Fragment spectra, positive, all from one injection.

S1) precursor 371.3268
81.0695 : 13 <C6H9+> | 89.0534 : 5 | 95.0876 : 7 | 135.0830 : 7 | 135.1171 : 7 <C10H15+> | 147.1204 : 5 | 159.1193 : 6 | 161.1341 : 4
172.0497 : 7 | 173.1308 : 4 | 200.1533 : 5 | 202.1098 : 7 | 204.8802 : 7 | 211.2050 : 10 <C14H27O+> | 215.1289 : 5 | 229.0895 : 4
231.1339 : 7 | 234.1294 : 5 | 246.1108 : 4 | 260.0555 : 4 | 263.2419 : 6 | 267.7440 : 5 | 268.2629 : 100 <C17H34NO+> | 268.3168 : 6
269.2632 : 17 | 275.0663 : 5 | 295.1893 : 5 | 307.2359 : 5 | 308.2472 : 4 | 311.1998 : 6 | 313.1983 : 8 | 315.1468 : 6
319.1434 : 7 | 324.3261 : 7 | 330.9373 : 7 | 336.9966 : 6
Call: The ion is C21H43N2O3+. (p = 0.98). Retention time: 6.1 min.

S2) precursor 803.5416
113.0857 : 7 | 119.0452 : 7 | 159.1118 : 8 | 161.1291 : 6 | 163.1210 : 8 | 184.0719 : 11 <C9H12O4+•> | 187.1049 : 7 | 201.8641 : 9
225.0965 : 6 <C8H17O7+> | 306.0907 : 7 | 318.1429 : 7 | 331.1833 : 6 | 343.3908 : 9 | 355.8417 : 11 | 369.0946 : 9 | 373.2268 : 6
374.2798 : 7 | 386.9726 : 7 | 392.2838 : 12 | 407.7743 : 7 | 410.1420 : 7 | 413.2650 : 100 <C24H38NaO4+> | 414.2658 : 40 | 431.2872 : 7
445.2339 : 7 <C27H34NaO4+> | 453.2389 : 7 | 457.7997 : 9 | 468.2621 : 8 | 515.2073 : 8 | 516.7471 : 6 | 519.2535 : 7 | 565.7272 : 7
586.9290 : 7 | 647.5063 : 6 <C43H67O4+> | 734.9120 : 8 | 801.4507 : 7
Call: The ion is C48H76NaO8+. (p = 0.96). Retention time: 6.1 min.

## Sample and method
Species: Mus musculus
Instrument: maXis
Preparation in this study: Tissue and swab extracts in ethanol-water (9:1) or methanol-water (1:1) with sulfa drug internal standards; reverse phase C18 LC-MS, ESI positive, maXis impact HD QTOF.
Extract: methanol-water (1:1)
Health: healthy
Sex: female
Method: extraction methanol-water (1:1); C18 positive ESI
Genotype: specific pathogen free
Project: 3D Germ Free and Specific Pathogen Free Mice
